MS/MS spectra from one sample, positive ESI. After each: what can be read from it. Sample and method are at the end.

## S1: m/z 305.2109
strong (>30%): 121.065 [C8H9O+] 305.212 [precursor]
medium (5-30%): 79.055 [C6H7+] 81.070 [C6H9+] 89.060 91.055 [C7H7+] 93.070 [C7H9+] 95.050 [C6H7O+] 95.086 [C7H11+] 97.065 [C6H9O+] 105.070 [C8H9+] 107.086 [C8H11+] 109.065 [C7H9O+] 109.101 [C8H13+] 117.070 [C9H9+] 119.086 [C9H11+] 121.101 [C9H13+] 131.086 [C10H11+] 133.101 [C10H13+] 135.081 [C9H11O+] 137.096 [C9H13O+] 143.086 [C11H11+] 145.101 [C11H13+] 147.080 [C10H11O+] 149.096 [C10H13O+] 157.101 [C12H13+] 159.117 [C12H15+] 161.096 [C11H13O+] 163.112 [C11H15O+] 171.117 [C13H15+] 175.112 [C12H15O+] 227.179 249.148 255.174 273.185 287.201
-> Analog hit: 4-Androsten-11beta-ol-3,17-dione | CC12CC(O)C3C(CCC4=CC(=O)CCC43C)C1CCC2=O | [M+H]+ | delta +2.0157 | +H2. That gives C19H28O3 ([M+H]+). Treat the relationship as a lead only. RT = 10.6 min

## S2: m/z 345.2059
strong (>30%): 76.040 217.122 [C14H17O2+] 313.180 [C20H25O3+ (loss of CH4O)]
medium (5-30%): 79.055 [C6H7+] 81.070 [C6H9+] 90.055 91.055 [C7H7+] 93.070 [C7H9+] 95.050 [C6H7O+] 95.086 [C7H11+] 97.102 [C7H13+] 105.070 [C8H9+] 107.049 [C7H7O+] 107.086 [C8H11+] 109.101 [C8H13+] 117.070 [C9H9+] 119.086 [C9H11+] 121.101 [C9H13+] 129.070 [C10H9+] 131.086 [C10H11+] 133.101 [C10H13+] 135.117 [C10H15+] 143.085 [C11H11+] 145.101 [C11H13+] 147.117 [C11H15+] 157.101 [C12H13+] 159.117 [C12H15+] 161.096 [C11H13O+] 175.112 [C12H15O+] 229.122 [C15H17O2+] 243.101 [C15H15O3+] 285.185 [C19H25O2+ (loss of C2H4O2)] 295.169 [C20H23O2+ (loss of CH6O2)] 327.231 327.272 345.205 [precursor]
-> The ion is C21H29O4+. RT = 10.7 min

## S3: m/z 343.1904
strong (>30%): 269.154 [C18H21O2+ (loss of C3H6O2)] 311.164 [C20H23O3+ (loss of CH4O)]
medium (5-30%): 79.055 [C6H7+] 81.071 [C6H9+] 91.055 [C7H7+] 93.070 [C7H9+] 95.086 [C7H11+] 105.070 [C8H9+] 107.086 [C8H11+] 109.102 [C8H13+] 117.070 [C9H9+] 119.086 [C9H11+] 121.101 [C9H13+] 129.070 [C10H9+] 131.086 [C10H11+] 133.101 [C10H13+] 135.080 [C9H11O+] 143.086 [C11H11+] 145.101 [C11H13+] 147.117 [C11H15+] 149.060 [C9H9O2+] 157.101 [C12H13+] 159.117 [C12H15+] 169.101 [C13H13+] 171.117 [C13H15+] 183.117 [C14H15+] 195.117 [C15H15+] 223.148 [C17H19+] 237.164 [C18H21+] 243.138 [C16H19O2+] 265.158 [C19H21O+ (loss of C2H6O3)] 283.169 [C19H23O2+ (loss of C2H4O2)] 293.153 [C20H21O2+ (loss of CH6O2)] 325.216 343.190 [precursor]
weak (<5%): 155.085 [C12H11+]
-> The ion is C21H27O4+. RT = 10.7 min

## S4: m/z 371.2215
strong (>30%): 217.122 [C14H17O2+] 339.195 [C22H27O3+ (loss of CH4O)]
medium (5-30%): 81.070 [C6H9+] 91.055 [C7H7+] 93.070 [C7H9+] 105.070 [C8H9+] 127.076 [C7H11O2+] 133.065 [C9H9O+] 157.101 [C12H13+] 175.075 [C11H11O2+] 175.112 [C12H15O+] 195.117 [C15H15+] 205.122 [C13H17O2+] 237.127 [C17H17O+] 243.138 [C16H19O2+] 255.114 321.185 [C22H25O2+ (loss of CH6O2)] 371.219 [precursor]
weak (<5%): 79.055 85.065 95.086 107.049 117.070 119.049 119.086 121.065 129.070 135.081 [C9H11O+] 147.081 147.117 189.127 231.138 [C15H19O2+] 241.122 255.138 [C17H19O2+] 279.174 297.148
-> The ion is C23H31O4+. RT = 10.7 min

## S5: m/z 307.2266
strong (>30%): 109.065 [C7H9O+] 307.227 [precursor]
medium (5-30%): 81.070 [C6H9+] 93.070 [C7H9+] 95.086 [C7H11+] 97.065 [C6H9O+] 105.070 [C8H9+] 107.086 [C8H11+] 109.102 [C8H13+] 119.086 [C9H11+] 121.101 [C9H13+] 123.081 [C8H11O+] 131.086 [C10H11+] 133.101 [C10H13+] 145.101 [C11H13+] 147.117 [C11H15+] 149.096 [C10H13O+] 163.112 [C11H15O+] 165.127 [C11H17O+] 173.133 [C13H17+] 247.206 [C17H27O+ (loss of C2H4O2)] 251.164 [C15H23O3+ (loss of C4H8)] 275.201 [C18H27O2+ (loss of CH4O)] 289.217 [C19H29O2+ (loss of H2O)]
weak (<5%): 79.055 [C6H7+] 91.055 [C7H7+] 95.050 [C6H7O+] 135.080 [C9H11O+] 135.117 [C10H15+] 137.096 [C9H13O+] 151.112 [C10H15O+] 159.117 [C12H15+] 161.133 [C12H17+] 177.127 [C12H17O+] 191.143 [C13H19O+] 233.153 [C15H21O2+ (loss of C4H10O)]
-> The ion is C19H31O3+. RT = 10.7 min

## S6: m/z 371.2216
strong (>30%): 217.122 [C14H17O2+] 339.196 [C22H27O3+ (loss of CH4O)]
medium (5-30%): 81.070 [C6H9+] 91.054 [C7H7+] 93.070 [C7H9+] 95.086 [C7H11+] 105.070 [C8H9+] 127.076 [C7H11O2+] 133.065 [C9H9O+] 135.080 [C9H11O+] 157.101 [C12H13+] 175.075 [C11H11O2+] 175.112 [C12H15O+] 195.117 [C15H15+] 205.122 [C13H17O2+] 237.127 [C17H17O+] 243.138 [C16H19O2+] 255.138 [C17H19O2+] 257.154 [C17H21O2+] 321.185 [C22H25O2+ (loss of CH6O2)] 371.221 [precursor]
weak (<5%): 79.055 [C6H7+] 85.065 [C5H9O+] 107.086 119.049 119.086 [C9H11+] 121.065 129.070 [C10H9+] 133.101 159.081 [C11H11O+] 169.101 231.138 245.153 279.174 [C20H23O+ (loss of C3H8O3)] 285.009 311.200
-> The ion is C23H31O4+. RT = 10.8 min

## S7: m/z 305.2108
strong (>30%): 137.060 [C8H9O2+] 221.154 [C14H21O2+ (loss of C5H8O)]
medium (5-30%): 79.055 [C6H7+] 81.071 [C6H9+] 91.055 [C7H7+] 93.070 [C7H9+] 95.086 [C7H11+] 105.070 [C8H9+] 107.086 [C8H11+] 109.065 [C7H9O+] 109.102 [C8H13+] 111.044 [C6H7O2+] 119.086 [C9H11+] 121.065 [C8H9O+] 121.101 [C9H13+] 131.086 [C10H11+] 133.101 [C10H13+] 147.117 [C11H15+] 149.096 [C10H13O+] 149.133 [C11H17+] 161.096 [C11H13O+] 161.132 [C12H17+] 163.112 [C11H15O+] 175.112 [C12H15O+] 259.206 [C18H27O+ (loss of CH2O2)] 273.185 [C18H25O2+ (loss of CH4O)] 305.213 [precursor]
weak (<5%): 83.050 [C5H7O+] 125.060 [C7H9O2+] 135.081 [C9H11O+] 135.117 [C10H15+] 143.086 [C11H11+] 145.101 [C11H13+] 159.117 [C12H15+] 171.117 [C13H15+] 173.133 [C13H17+]
-> The ion is C19H29O3+. RT = 10.9 min

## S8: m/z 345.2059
strong (>30%): 191.143 [C13H19O+] 345.206 [precursor]
medium (5-30%): 81.071 [C6H9+] 93.070 [C7H9+] 95.086 [C7H11+] 105.070 [C8H9+] 119.086 [C9H11+] 121.101 [C9H13+] 123.081 [C8H11O+] 131.086 [C10H11+] 133.101 [C10H13+] 135.080 [C9H11O+] 149.060 [C9H9O2+] 153.055 [C8H9O3+] 171.117 [C13H15+] 173.133 [C13H17+] 181.086 [C10H13O3+] 189.127 [C13H17O+] 217.122 [C14H17O2+] 313.180 [C20H25O3+ (loss of CH4O)] 313.217
weak (<5%): 79.055 [C6H7+] 90.056 91.055 [C7H7+] 107.086 [C8H11+] 109.102 117.070 121.065 [C8H9O+] 129.070 [C10H9+] 143.086 145.101 [C11H13+] 147.117 [C11H15+] 157.101 [C12H13+] 169.101 175.112 [C12H15O+] 275.128 [C16H19O4+ (loss of C5H10)]
-> The ion is C21H29O4+. RT = 10.9 min

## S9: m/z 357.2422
strong (>30%): 79.055 [C6H7+] 81.071 [C6H9+] 91.055 [C7H7+] 93.070 [C7H9+] 105.070 [C8H9+] 117.070 [C9H9+] 119.086 [C9H11+] 129.070 [C10H9+] 131.086 [C10H11+] 133.065 [C9H9O+] 147.081 [C10H11O+] 307.205 325.216 357.243 [precursor]
medium (5-30%): 95.086 [C7H11+] 107.049 [C7H7O+] 107.086 [C8H11+] 109.065 [C7H9O+] 121.065 [C8H9O+] 133.101 [C10H13+] 135.081 [C9H11O+] 143.086 [C11H11+] 145.101 [C11H13+] 149.096 [C10H13O+] 157.101 [C12H13+] 159.080 [C11H11O+] 159.117 [C12H15+] 161.096 [C11H13O+] 161.132 [C12H17+] 169.101 [C13H13+] 171.117 [C13H15+] 181.101 [C14H13+] 183.117 [C14H15+] 195.117 [C15H15+] 203.143 265.196
-> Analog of Canrenoic acid (CC12CCC(=O)C=C1C=CC1C2CCC2(C)C1CCC2(O)CCC(=O)O); mass difference -1.9793, +CH2 -O. Ion C23H33O3+, neutral C23H32O3. The formula is firmer than the structure. RT = 10.9 min

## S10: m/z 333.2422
strong (>30%): 81.071 [C6H9+] 89.060 91.055 [C7H7+] 93.070 [C7H9+] 95.086 [C7H11+] 99.045 [C5H7O2+] 117.070 [C9H9+] 119.086 [C9H11+] 121.101 [C9H13+] 129.070 [C10H9+] 131.071 [C6H11O3+] 131.086 [C10H11+] 139.075 [C8H11O2+] 145.101 [C11H13+] 151.097 159.117 [C12H15+]
medium (5-30%): 79.055 [C6H7+] 85.102 [C6H13+] 105.070 [C8H9+] 107.086 [C8H11+] 109.102 [C8H13+] 133.101 [C10H13+] 143.086 [C11H11+] 147.117 [C11H15+] 157.101 [C12H13+] 171.117 [C13H15+] 173.132 [C13H17+] 181.101 [C14H13+] 183.117 [C14H15+] 185.132 [C14H17+] 199.112 201.128 [C14H17O+] 283.206 [C20H27O+ (loss of CH6O2)] 301.214 315.232 [C21H31O2+ (loss of H2O)] 333.243 [precursor]
-> The ion is C21H33O3+. RT = 11.0 min

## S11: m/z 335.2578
strong (>30%): 303.232 [C20H31O2+ (loss of CH4O)]
medium (5-30%): 135.117 [C10H15+] 147.117 [C11H15+] 163.112 [C11H15O+] 275.237 [C19H31O+ (loss of C2H4O2)] 335.258 [precursor]
weak (<5%): 81.070 83.085 93.070 95.086 105.070 107.086 [C8H11+] 109.102 [C8H13+] 119.086 121.101 123.081 123.117 133.101 [C10H13+] 135.081 137.096 145.101 149.096 [C10H13O+] 149.133 151.112 [C10H15O+] 159.117 161.132 163.148 173.133 175.148 177.128 191.143 247.242 257.226 285.221
-> C21H35O3+; most likely C21H34O3 as [M+H]+. No structure assigned. RT = 11.0 min

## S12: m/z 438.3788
strong (>30%): 89.060 133.086 239.149 [C10H23O6+]
medium (5-30%): 85.102 [C6H13+] 151.097 [C6H15O4+] 177.112 421.351
weak (<5%): 79.055 81.071 83.086 84.045 87.045 91.055 93.070 95.086 97.102 107.071 107.086 109.102 116.071 117.091 119.086 121.102 131.086 144.065 145.101 157.102 158.081 159.117 163.113 176.092 177.127 195.123 [C8H19O5+] 221.138 353.248 403.293
-> C23H52NO6+; most likely C23H48O6 as [M+NH4]+. No structure assigned. Class: Organooxygen compounds. RT = 11.1 min.
Candidates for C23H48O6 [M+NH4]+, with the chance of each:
  2-[2-[2-[2-(2-tridecoxyethoxy)ethoxy]ethoxy]ethoxy]ethanol, CCCCCCCCCCCCCOCCOCCOCCOCCOCCO (22%)
  CCCCCCCCCCCC(C)OCCOCCOCCOCCOCCO (in silico) (5%)
  other (73%)

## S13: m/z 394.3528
strong (>30%): 89.060 133.086 195.123 [C8H19O5+]
medium (5-30%): 85.102 [C6H13+] 107.071 [C4H11O3+] 151.096 [C6H15O4+] 177.112 377.326 [C21H45O5+ (loss of NH3)]
weak (<5%): 81.071 83.086 93.071 107.086 109.102 360.756
-> C21H48NO5+; most likely C21H44O5 as [M+NH4]+. No structure assigned. Class: Organooxygen compounds. RT = 11.1 min.
Candidates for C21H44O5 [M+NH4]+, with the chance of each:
  2-[2-[2-(2-tridecoxyethoxy)ethoxy]ethoxy]ethanol, CCCCCCCCCCCCCOCCOCCOCCOCCO (13%)
  2-[2-[2-(2-tridecan-7-yloxyethoxy)ethoxy]ethoxy]ethanol, CCCCCCC(CCCCCC)OCCOCCOCCOCCO (6%)
  CCCCCCCCCCCC(C)OCCOCCOCCOCCO (in silico) (4%)
  other (77%)

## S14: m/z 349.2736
strong (>30%): 151.112 [C10H15O+] 261.185 [C17H25O2+ (loss of C5H12O)] 349.274 [precursor]
medium (5-30%): 81.071 [C6H9+] 93.070 [C7H9+] 95.086 [C7H11+] 107.086 [C8H11+] 109.102 [C8H13+] 135.117 [C10H15+] 149.096 [C10H13O+] 153.127 [C10H17O+] 163.075 [C10H11O2+] 231.159 317.211 317.248 [C21H33O2+ (loss of CH4O)] 331.263 [C22H35O2+ (loss of H2O)]
weak (<5%): 79.055 [C6H7+] 83.086 [C6H11+] 97.065 [C6H9O+] 97.102 [C7H13+] 105.071 [C8H9+] 109.065 [C7H9O+] 119.086 [C9H11+] 121.101 [C9H13+] 123.081 [C8H11O+] 133.101 [C10H13+] 135.081 [C9H11O+] 137.096 [C9H13O+] 145.101 [C11H13+] 147.117 [C11H15+] 163.111 [C11H15O+] 175.112 [C12H15O+] 179.143 [C12H19O+] 233.154 [C15H21O2+] 289.217 [C19H29O2+ (loss of C3H8O)] 289.252 [C20H33O+ (loss of C2H4O2)]
-> The ion is C22H37O3+. RT = 11.1 min

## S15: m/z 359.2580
strong (>30%): 79.055 [C6H7+] 81.070 [C6H9+] 85.066 [C5H9O+] 91.055 [C7H7+] 93.070 [C7H9+] 95.050 [C6H7O+] 95.086 [C7H11+] 97.065 [C6H9O+] 105.070 [C8H9+] 107.086 [C8H11+] 117.070 [C9H9+] 119.086 [C9H11+] 121.101 [C9H13+] 125.060 [C7H9O2+] 129.070 [C10H9+] 131.086 [C10H11+] 133.102 [C10H13+] 143.071 [C7H11O3+] 143.086 [C11H11+] 145.101 [C11H13+] 147.080 [C10H11O+] 157.086 [C8H13O3+] 157.101 [C12H13+] 171.117 [C13H15+]
medium (5-30%): 109.102 [C8H13+] 141.070 [C11H9+] 147.117 [C11H15+] 155.086 [C12H11+] 159.117 [C12H15+] 169.101 [C13H13+] 173.131 181.101 [C14H13+] 183.117 [C14H15+] 185.096 [C13H13O+] 185.133 [C14H17+] 341.249 [C23H33O2+ (loss of H2O)]
-> The ion is C23H35O3+. RT = 11.2 min

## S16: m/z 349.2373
strong (>30%): 151.112 [C10H15O+] 261.185 [C17H25O2+ (loss of C4H8O2)] 317.211 [C20H29O3+ (loss of CH4O)]
medium (5-30%): 79.055 [C6H7+] 81.071 [C6H9+] 83.086 [C6H11+] 93.070 [C7H9+] 95.086 [C7H11+] 97.065 [C6H9O+] 107.086 [C8H11+] 109.065 [C7H9O+] 109.102 [C8H13+] 119.086 [C9H11+] 121.101 [C9H13+] 133.101 [C10H13+] 135.117 [C10H15+] 137.096 [C9H13O+] 147.117 [C11H15+] 149.096 [C10H13O+] 153.127 [C10H17O+] 163.075 [C10H11O2+] 163.112 [C11H15O+] 173.133 [C13H17+] 175.112 [C12H15O+] 219.138 [C14H19O2+] 231.159 [C12H23O4+] 289.253 317.248 331.263 349.239 [precursor]
weak (<5%): 105.070 123.081 [C8H11O+] 135.081 [C9H11O+] 145.101 [C11H13+] 165.128 [C11H17O+] 179.143 [C12H19O+]
-> The ion is C21H33O4+. RT = 11.2 min

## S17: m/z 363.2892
strong (>30%): 303.268 [C21H35O+ (loss of C2H4O2)] 331.263 [C22H35O2+ (loss of CH4O)]
medium (5-30%): 109.102 [C8H13+] 133.101 [C10H13+] 135.117 [C10H15+] 147.117 [C11H15+] 163.112 [C11H15O+]
weak (<5%): 81.070 83.086 93.070 95.086 [C7H11+] 97.102 105.070 107.086 119.086 121.101 [C9H13+] 123.081 123.117 135.080 137.096 145.101 149.023 149.096 149.132 151.112 [C10H15O+] 159.117 161.132 [C12H17+] 163.148 173.132 175.148 177.127 191.143 275.273 285.257 313.252 363.289 [precursor]
-> The ion is C23H39O3+. RT = 11.3 min

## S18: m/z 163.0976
strong (>30%): 81.045 [C4H5N2+ (loss of C4H6N2)] 82.053 122.072 [C6H8N3+ (loss of C2H3N)] 123.079 [C6H9N3+•] 136.087 [C7H10N3+ (loss of HCN)] 163.098 [precursor]
medium (5-30%): 95.061 [C5H7N2+ (loss of C3H4N2)] 97.077 [C5H9N2+ (loss of C3H2N2)] 140.082
weak (<5%): 79.030 93.070 95.086 107.086 121.076 145.102
-> The ion is C8H11N4+. RT = 11.4 min

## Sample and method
Organism listed for the study: Lingulodinium
Instrument: Q Exactive
Preparation in this study: PPL solid-phase extraction of seawater DOM and sea spray aerosol samples; untargeted LC-MS/MS on a Q Exactive in positive mode.
Setting: coastal pier, red tide bloom
Method: positive mode
Material: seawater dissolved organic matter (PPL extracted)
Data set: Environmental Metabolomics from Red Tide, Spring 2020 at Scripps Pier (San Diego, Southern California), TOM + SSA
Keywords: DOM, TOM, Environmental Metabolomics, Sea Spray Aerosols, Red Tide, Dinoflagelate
